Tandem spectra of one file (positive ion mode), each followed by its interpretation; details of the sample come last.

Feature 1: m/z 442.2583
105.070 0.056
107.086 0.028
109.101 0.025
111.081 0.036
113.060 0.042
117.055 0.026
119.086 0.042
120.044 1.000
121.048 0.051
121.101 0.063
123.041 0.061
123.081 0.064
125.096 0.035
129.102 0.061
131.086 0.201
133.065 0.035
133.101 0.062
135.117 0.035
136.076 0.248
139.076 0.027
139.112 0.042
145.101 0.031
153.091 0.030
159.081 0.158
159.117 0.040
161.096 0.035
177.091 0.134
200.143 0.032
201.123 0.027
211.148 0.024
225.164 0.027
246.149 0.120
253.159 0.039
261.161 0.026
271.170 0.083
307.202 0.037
C26H36NO5+; most likely C26H35NO5 as [M+H]+. No structure assigned. Estimated probability 0.95. RT = 344 s.
Peaks: m/z 271.170 C18H23O2+; m/z 246.149 C15H20NO2+; m/z 177.091 C11H13O2+; m/z 159.117 C12H15+; m/z 159.081 C11H11O+; m/z 139.112 C9H15O+; m/z 136.076 C8H10NO+; m/z 133.101 C10H13+; m/z 131.086 C10H11+; m/z 123.081 C8H11O+; m/z 121.101 C9H13+; m/z 120.044 C7H6NO+; m/z 119.086 C9H11+; m/z 113.060 C6H9O2+; m/z 105.070 C8H9+

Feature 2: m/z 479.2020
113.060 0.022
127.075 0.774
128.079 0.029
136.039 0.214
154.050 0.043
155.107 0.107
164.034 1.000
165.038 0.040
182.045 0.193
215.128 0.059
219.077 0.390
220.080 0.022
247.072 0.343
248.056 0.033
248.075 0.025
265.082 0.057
C23H31N2O9+; most likely C23H30N2O9 as [M+H]+. No structure assigned. Class: Benzene and substituted derivatives. Estimated probability 0.96. RT = 345 s.
Peaks: m/z 265.082 C12H13N2O5+; m/z 247.072 C12H11N2O4+; m/z 219.077 C11H11N2O3+; m/z 215.128 C11H19O4+; m/z 182.045 C8H8NO4+; m/z 164.034 C8H6NO3+; m/z 155.107 C9H15O2+; m/z 154.050 C7H8NO3+; m/z 136.039 C7H6NO2+; m/z 127.075 C7H11O2+

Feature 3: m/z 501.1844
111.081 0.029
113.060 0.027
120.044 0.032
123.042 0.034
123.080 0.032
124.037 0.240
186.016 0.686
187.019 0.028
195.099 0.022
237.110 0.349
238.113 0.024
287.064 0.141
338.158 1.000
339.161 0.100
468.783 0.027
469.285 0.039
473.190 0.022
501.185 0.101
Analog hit: 2-ethyl-4-[(Z)-2-[(3-formamido-2-hydroxybenzoyl)amino]but-2-enoyl]oxy-3-(2-methylbutanoyloxy)pentanoic acid | CCC(=NC(=O)c1cccc(NC=O)c1O)C(=O)OC(C)C(OC(=O)C(C)CC)C(CC)C(=O)O | [M+Na]+ | delta -14.0157 | -CH2. Likely C23H30N2O9, observed as [M+Na]+. The formula is firmer than the structure. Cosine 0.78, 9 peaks. RT = 346 s.
Peaks: m/z 501.185 precursor; m/z 338.158 C15H25NNaO6+; m/z 287.064 C12H12N2NaO5+; m/z 237.110 C11H18NaO4+; m/z 186.016 C8H5NNaO3+; m/z 124.037 C4H7NNaO2+; m/z 113.060 C6H9O2+

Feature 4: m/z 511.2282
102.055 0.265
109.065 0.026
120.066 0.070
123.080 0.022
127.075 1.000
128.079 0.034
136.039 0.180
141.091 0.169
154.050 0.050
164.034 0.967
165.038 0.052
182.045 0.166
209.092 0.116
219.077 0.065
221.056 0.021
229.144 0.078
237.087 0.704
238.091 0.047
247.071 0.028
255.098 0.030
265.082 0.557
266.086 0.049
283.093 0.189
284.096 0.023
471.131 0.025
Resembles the [M+H]+ spectrum of 2-ethyl-4-[(z)-2-[(3-formamido-2-hydroxybenzoyl)amino]but-2-enoyl]oxy-3-(2-methylbutanoyloxy)pentanoic acid (CC=C(NC(=O)c1cccc(NC=O)c1O)C(=O)OC(C)C(OC(=O)C(C)CC)C(CC)C(=O)O, m/z 493.2181); the precursor differs by +H2O. That gives C24H35N2O10+. Probably water added: a hydrated form, or a less dehydrated ion of the same compound; the site is not known. The formula is firmer than the structure. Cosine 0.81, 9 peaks. RT = 347 s.
Peaks: m/z 283.093 C12H15N2O6+; m/z 265.082 C12H13N2O5+; m/z 247.071 C12H11N2O4+; m/z 237.087 C11H13N2O4+; m/z 229.144 C12H21O4+; m/z 219.077 C11H11N2O3+; m/z 182.045 C8H8NO4+; m/z 164.034 C8H6NO3+; m/z 154.050 C7H8NO3+; m/z 136.039 C7H6NO2+; m/z 127.075 C7H11O2+

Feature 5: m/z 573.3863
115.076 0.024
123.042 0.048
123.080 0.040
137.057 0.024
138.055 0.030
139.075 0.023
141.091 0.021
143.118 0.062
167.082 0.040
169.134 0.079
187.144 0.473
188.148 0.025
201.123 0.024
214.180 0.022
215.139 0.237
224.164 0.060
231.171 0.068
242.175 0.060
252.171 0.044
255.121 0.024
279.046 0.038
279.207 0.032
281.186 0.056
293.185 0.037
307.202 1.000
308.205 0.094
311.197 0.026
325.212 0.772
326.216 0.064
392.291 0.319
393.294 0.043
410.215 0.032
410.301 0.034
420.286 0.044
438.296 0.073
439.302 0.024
C28H53N4O8+; most likely C28H52N4O8 as [M+H]+. No structure assigned. Estimated probability 0.97. RT = 348 s.
Peaks: m/z 438.296 C23H40N3O5+; m/z 392.291 C22H38N3O3+; m/z 325.212 C17H29N2O4+; m/z 307.202 C17H27N2O3+; m/z 281.186 C15H25N2O3+; m/z 252.171 C13H22N3O2+; m/z 242.175 C13H24NO3+; m/z 231.171 C11H23N2O3+; m/z 224.164 C13H22NO2+; m/z 215.139 C10H19N2O3+; m/z 187.144 C9H19N2O2+; m/z 169.134 C9H17N2O+; m/z 167.082 C8H11N2O2+; m/z 143.118 C7H15N2O+

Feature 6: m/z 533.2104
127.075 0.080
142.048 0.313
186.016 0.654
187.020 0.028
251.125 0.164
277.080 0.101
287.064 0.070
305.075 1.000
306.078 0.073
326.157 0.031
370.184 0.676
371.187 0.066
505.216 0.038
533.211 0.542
Ion formula C24H34N2NaO10+; adduct and structure open. Class: Benzene and substituted derivatives. Estimated probability 0.99. RT = 349 s.
Peaks: m/z 533.211 precursor; m/z 370.184 C16H29NNaO7+; m/z 305.075 C12H14N2NaO6+; m/z 287.064 C12H12N2NaO5+; m/z 277.080 C11H14N2NaO5+; m/z 251.125 C12H20NaO4+; m/z 186.016 C8H5NNaO3+; m/z 142.048 C4H9NNaO3+; m/z 127.075 C7H11O2+

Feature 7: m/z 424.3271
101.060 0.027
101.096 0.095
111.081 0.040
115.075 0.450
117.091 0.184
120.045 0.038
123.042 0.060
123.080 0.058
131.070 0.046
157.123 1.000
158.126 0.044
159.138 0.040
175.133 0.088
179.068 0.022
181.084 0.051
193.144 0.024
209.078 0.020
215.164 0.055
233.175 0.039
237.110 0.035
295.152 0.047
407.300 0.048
C21H46NO7+; most likely C21H42O7 as [M+NH4]+. No structure assigned. Class: Organooxygen compounds. Estimated probability 0.97. RT = 355 s.
Peaks: m/z 407.300 C21H43O7+; m/z 215.164 C12H23O3+; m/z 175.133 C9H19O3+; m/z 159.138 C9H19O2+; m/z 157.123 C9H17O2+; m/z 131.070 C6H11O3+; m/z 123.080 C8H11O+; m/z 117.091 C6H13O2+; m/z 115.075 C6H11O2+; m/z 111.081 C7H11O+; m/z 101.096 C6H13O+
Ranked candidates for C21H42O7 [M+NH4]+: C=CCOCC(C)OCC(C)OCC(C)OCC(C)OCC(C)OCC(C)O: 0.46; none of these: 0.54

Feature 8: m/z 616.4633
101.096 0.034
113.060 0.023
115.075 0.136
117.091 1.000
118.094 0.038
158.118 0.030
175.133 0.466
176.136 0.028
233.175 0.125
PPG (10), CC(O)COC(C)COC(C)COC(C)COC(C)COC(C)COC(C)COC(C)COC(C)COC(C)CO or a close isomer (C30H62O11, [M+NH4]+). Class: Organooxygen compounds. Estimated probability 0.93. RT = 356 s.
Peaks: m/z 233.175 C12H25O4+; m/z 175.133 C9H19O3+; m/z 117.091 C6H13O2+; m/z 115.075 C6H11O2+
Ranked candidates for C30H62O11 [M+NH4]+: PPG (10), CC(O)COC(C)COC(C)COC(C)COC(C)COC(C)COC(C)COC(C)COC(C)COC(C)CO: 0.47; CC(O)COC(C)COC(C)COC(C)COC(C)COCC(C)OCC(C)OCC(C)OCC(C)OCC(C)O: 0.10; none of these: 0.43

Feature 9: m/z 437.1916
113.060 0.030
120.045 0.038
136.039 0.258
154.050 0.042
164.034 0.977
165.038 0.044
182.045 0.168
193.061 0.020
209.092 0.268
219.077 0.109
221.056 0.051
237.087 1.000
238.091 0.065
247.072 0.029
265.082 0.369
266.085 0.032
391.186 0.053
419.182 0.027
C21H29N2O8+; most likely C21H28N2O8 as [M+H]+. No structure assigned. Class: Benzene and substituted derivatives. Estimated probability 0.99. RT = 357 s.
Peaks: m/z 391.186 C20H27N2O6+; m/z 265.082 C12H13N2O5+; m/z 237.087 C11H13N2O4+; m/z 221.056 C10H9N2O4+; m/z 219.077 C11H11N2O3+; m/z 209.092 C10H13N2O3+; m/z 182.045 C8H8NO4+; m/z 164.034 C8H6NO3+; m/z 154.050 C7H8NO3+; m/z 136.039 C7H6NO2+
Ranked candidates for C21H28N2O8 [M+H]+: Deisovalerylblastmycin, CCCCC1C(=O)OC(C)C(NC(=O)c2cccc(NC=O)c2O)C(=O)OC(C)C1O: 0.49; none of these: 0.51

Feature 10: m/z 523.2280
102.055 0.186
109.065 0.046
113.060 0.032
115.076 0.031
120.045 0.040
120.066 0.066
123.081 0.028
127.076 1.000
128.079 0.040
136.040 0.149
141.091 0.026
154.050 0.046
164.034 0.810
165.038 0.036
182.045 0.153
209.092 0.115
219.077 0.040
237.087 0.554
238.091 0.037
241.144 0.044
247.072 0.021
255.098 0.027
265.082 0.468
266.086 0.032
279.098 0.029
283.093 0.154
Ion formula C25H35N2O10+; adduct and structure open. Class: Benzene and substituted derivatives. Estimated probability 0.98. RT = 357 s.
Peaks: m/z 283.093 C12H15N2O6+; m/z 265.082 C12H13N2O5+; m/z 241.144 C13H21O4+; m/z 237.087 C11H13N2O4+; m/z 219.077 C11H11N2O3+; m/z 209.092 C10H13N2O3+; m/z 182.045 C8H8NO4+; m/z 164.034 C8H6NO3+; m/z 154.050 C7H8NO3+; m/z 136.040 C7H6NO2+; m/z 127.076 C7H11O2+; m/z 120.066 C4H10NO3+; m/z 109.065 C7H9O+; m/z 102.055 C4H8NO2+

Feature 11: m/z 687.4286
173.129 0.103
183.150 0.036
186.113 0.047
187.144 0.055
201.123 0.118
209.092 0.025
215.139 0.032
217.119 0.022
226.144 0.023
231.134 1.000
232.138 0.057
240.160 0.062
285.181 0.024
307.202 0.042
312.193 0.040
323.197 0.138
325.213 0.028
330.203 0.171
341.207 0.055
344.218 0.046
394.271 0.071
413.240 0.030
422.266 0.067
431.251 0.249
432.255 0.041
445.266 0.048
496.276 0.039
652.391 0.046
C32H59N6O10+; most likely C32H55N5O10 as [M+NH4]+. No structure assigned. Estimated probability 0.97. RT = 358 s.
Peaks: m/z 652.391 C32H54N5O9+; m/z 445.266 C20H37N4O7+; m/z 431.251 C19H35N4O7+; m/z 422.266 C22H36N3O5+; m/z 394.271 C21H36N3O4+; m/z 344.218 C16H30N3O5+; m/z 341.207 C17H29N2O5+; m/z 330.203 C15H28N3O5+; m/z 312.193 C15H26N3O4+; m/z 307.202 C17H27N2O3+; m/z 240.160 C13H22NO3+; m/z 231.134 C10H19N2O4+; m/z 187.144 C9H19N2O2+; m/z 186.113 C9H16NO3+; m/z 173.129 C8H17N2O2+

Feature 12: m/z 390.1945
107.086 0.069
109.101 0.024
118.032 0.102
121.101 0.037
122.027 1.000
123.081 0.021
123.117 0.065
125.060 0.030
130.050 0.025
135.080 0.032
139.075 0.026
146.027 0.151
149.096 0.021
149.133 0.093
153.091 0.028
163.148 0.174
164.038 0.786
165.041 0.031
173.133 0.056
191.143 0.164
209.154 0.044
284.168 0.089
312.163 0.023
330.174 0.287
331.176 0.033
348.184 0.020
C18H32NO6S+; most likely C18H31NO6S as [M+H]+. No structure assigned. Class: Carboxylic acids and derivatives. Estimated probability 0.98. RT = 371 s.
Peaks: m/z 330.174 C16H28NO4S+; m/z 284.168 C15H26NO2S+; m/z 209.154 C13H21O2+; m/z 191.143 C13H19O+; m/z 173.133 C13H17+; m/z 164.038 C5H10NO3S+; m/z 163.148 C12H19+; m/z 149.133 C11H17+; m/z 146.027 C5H8NO2S+; m/z 123.117 C9H15+; m/z 122.027 C3H8NO2S+; m/z 118.032 C4H8NOS+; m/z 107.086 C8H11+

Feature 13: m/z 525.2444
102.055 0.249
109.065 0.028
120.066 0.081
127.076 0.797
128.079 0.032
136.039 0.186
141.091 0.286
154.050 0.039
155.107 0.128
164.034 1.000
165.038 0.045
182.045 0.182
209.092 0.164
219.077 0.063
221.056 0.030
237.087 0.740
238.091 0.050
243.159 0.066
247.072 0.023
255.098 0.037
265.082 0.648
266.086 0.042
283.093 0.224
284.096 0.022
Ion formula C25H37N2O10+; adduct and structure open. Estimated probability 0.98. RT = 373 s.
Peaks: m/z 283.093 C12H15N2O6+; m/z 265.082 C12H13N2O5+; m/z 243.159 C13H23O4+; m/z 237.087 C11H13N2O4+; m/z 219.077 C11H11N2O3+; m/z 209.092 C10H13N2O3+; m/z 182.045 C8H8NO4+; m/z 164.034 C8H6NO3+; m/z 155.107 C9H15O2+; m/z 141.091 C8H13O2+; m/z 136.039 C7H6NO2+; m/z 127.076 C7H11O2+; m/z 120.066 C4H10NO3+; m/z 102.055 C4H8NO2+

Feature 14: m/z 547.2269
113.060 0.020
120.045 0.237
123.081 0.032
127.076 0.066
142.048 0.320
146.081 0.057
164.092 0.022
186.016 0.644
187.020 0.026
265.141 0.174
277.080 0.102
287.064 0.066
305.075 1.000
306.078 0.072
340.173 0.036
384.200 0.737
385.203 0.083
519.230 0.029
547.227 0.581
C25H36N2NaO10+; most likely C25H36N2O10 as [M+Na]+. No structure assigned. This ion alone may not settle the call. Estimated probability 0.91. RT = 374 s.
Peaks: m/z 547.227 precursor; m/z 384.200 C17H31NNaO7+; m/z 305.075 C12H14N2NaO6+; m/z 287.064 C12H12N2NaO5+; m/z 277.080 C11H14N2NaO5+; m/z 265.141 C13H22NaO4+; m/z 186.016 C8H5NNaO3+; m/z 146.081 C6H12NO3+; m/z 142.048 C4H9NNaO3+; m/z 127.076 C7H11O2+; m/z 120.045 C7H6NO+

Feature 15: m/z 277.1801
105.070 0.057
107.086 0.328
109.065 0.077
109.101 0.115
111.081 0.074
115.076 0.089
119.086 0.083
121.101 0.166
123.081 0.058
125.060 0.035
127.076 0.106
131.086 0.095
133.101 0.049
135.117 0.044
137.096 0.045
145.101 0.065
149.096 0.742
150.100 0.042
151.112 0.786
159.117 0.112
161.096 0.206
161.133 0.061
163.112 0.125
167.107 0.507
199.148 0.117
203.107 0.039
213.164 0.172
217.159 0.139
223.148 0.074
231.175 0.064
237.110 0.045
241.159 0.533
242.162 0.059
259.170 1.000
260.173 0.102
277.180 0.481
Ion formula C17H25O3+; adduct and structure open. Estimated probability 1.00. RT = 378 s.
Peaks: m/z 277.180 precursor; m/z 259.170 C17H23O2+; m/z 241.159 C17H21O+; m/z 231.175 C16H23O+; m/z 223.148 C17H19+; m/z 217.159 C15H21O+; m/z 213.164 C16H21+; m/z 199.148 C15H19+; m/z 167.107 C10H15O2+; m/z 163.112 C11H15O+; m/z 161.133 C12H17+; m/z 161.096 C11H13O+; m/z 159.117 C12H15+; m/z 151.112 C10H15O+; m/z 149.096 C10H13O+; m/z 145.101 C11H13+; m/z 137.096 C9H13O+; m/z 135.117 C10H15+; m/z 133.101 C10H13+; m/z 131.086 C10H11+; m/z 127.076 C7H11O2+; m/z 123.081 C8H11O+; m/z 121.101 C9H13+; m/z 119.086 C9H11+; m/z 115.076 C6H11O2+; m/z 111.081 C7H11O+; m/z 109.101 C8H13+; m/z 109.065 C7H9O+; m/z 107.086 C8H11+; m/z 105.070 C8H9+

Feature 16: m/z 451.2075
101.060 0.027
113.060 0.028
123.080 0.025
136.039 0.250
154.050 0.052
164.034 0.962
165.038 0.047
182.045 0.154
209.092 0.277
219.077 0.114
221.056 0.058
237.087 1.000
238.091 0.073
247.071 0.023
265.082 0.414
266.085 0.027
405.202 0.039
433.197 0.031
C22H31N2O8+; most likely C22H30N2O8 as [M+H]+. No structure assigned. Class: Benzene and substituted derivatives. Estimated probability 0.99. RT = 383 s.
Peaks: m/z 265.082 C12H13N2O5+; m/z 237.087 C11H13N2O4+; m/z 221.056 C10H9N2O4+; m/z 219.077 C11H11N2O3+; m/z 209.092 C10H13N2O3+; m/z 182.045 C8H8NO4+; m/z 164.034 C8H6NO3+; m/z 154.050 C7H8NO3+; m/z 136.039 C7H6NO2+
Ranked candidates for C22H30N2O8 [M+H]+: Urauchimycin A, CCC(C)CC1C(=O)OC(C)C(NC(=O)c2cccc(NC=O)c2O)C(=O)OC(C)C1O: 0.16; Urauchimycin B, CC(C)CCC1C(=O)OC(C)C(NC(=O)c2cccc(NC=O)c2O)C(=O)OC(C)C1O: 0.11; Kitamycin C, CCCCCC1C(=O)OC(C)C(NC(=O)c2cccc(NC=O)c2O)C(=O)OC(C)C1O: 0.07; none of these: 0.66

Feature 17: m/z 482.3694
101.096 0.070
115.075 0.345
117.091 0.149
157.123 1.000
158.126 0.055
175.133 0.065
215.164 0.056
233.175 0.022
C24H52NO8+; most likely C24H48O8 as [M+NH4]+. No structure assigned. Class: Organooxygen compounds. Estimated probability 0.97. RT = 393 s.
Peaks: m/z 215.164 C12H23O3+; m/z 175.133 C9H19O3+; m/z 157.123 C9H17O2+; m/z 117.091 C6H13O2+; m/z 115.075 C6H11O2+; m/z 101.096 C6H13O+
Ranked candidates for C24H48O8 [M+NH4]+: C=CCOCC(C)OCC(C)OCC(C)OCC(C)OCC(C)OCC(C)OCC(C)O (in silico): 0.17; none of these: 0.83

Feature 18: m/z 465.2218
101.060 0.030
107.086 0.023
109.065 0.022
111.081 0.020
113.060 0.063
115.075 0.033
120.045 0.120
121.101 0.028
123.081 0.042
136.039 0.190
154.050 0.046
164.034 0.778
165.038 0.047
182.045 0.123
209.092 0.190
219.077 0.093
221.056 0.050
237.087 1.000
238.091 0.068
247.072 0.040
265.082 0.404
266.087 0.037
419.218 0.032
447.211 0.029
C23H33N2O8+; most likely C23H32N2O8 as [M+H]+. No structure assigned. Class: Benzene and substituted derivatives. Estimated probability 0.97. RT = 411 s.
Peaks: m/z 265.082 C12H13N2O5+; m/z 247.072 C12H11N2O4+; m/z 237.087 C11H13N2O4+; m/z 221.056 C10H9N2O4+; m/z 219.077 C11H11N2O3+; m/z 209.092 C10H13N2O3+; m/z 182.045 C8H8NO4+; m/z 164.034 C8H6NO3+; m/z 154.050 C7H8NO3+; m/z 136.039 C7H6NO2+; m/z 123.081 C8H11O+; m/z 120.045 C7H6NO+; m/z 113.060 C6H9O2+

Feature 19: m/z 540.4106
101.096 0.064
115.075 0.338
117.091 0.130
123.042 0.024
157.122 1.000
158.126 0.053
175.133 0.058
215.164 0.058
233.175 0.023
C27H58NO9+; most likely C27H54O9 as [M+NH4]+. No structure assigned. Class: Organooxygen compounds. Estimated probability 0.96. RT = 420 s.
Peaks: m/z 215.164 C12H23O3+; m/z 175.133 C9H19O3+; m/z 157.122 C9H17O2+; m/z 117.091 C6H13O2+; m/z 115.075 C6H11O2+; m/z 101.096 C6H13O+
Ranked candidates for C27H54O9 [M+NH4]+: C=CCOCC(C)OCC(C)OCC(C)OCC(C)OCC(C)OCC(C)OCC(C)OCC(C)O (in silico): 0.14; C=CCOC(C)COC(C)COC(C)COC(C)COC(C)COC(C)COC(C)COC(C)CO (in silico): 0.04; none of these: 0.82

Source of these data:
Source: Streptomyces sp.
Acquired on: Q Exactive
Extract: methanol
Medium: ISP-2 agar
Method: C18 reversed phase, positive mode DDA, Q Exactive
Material: culture extract
Time: 14 days
Study: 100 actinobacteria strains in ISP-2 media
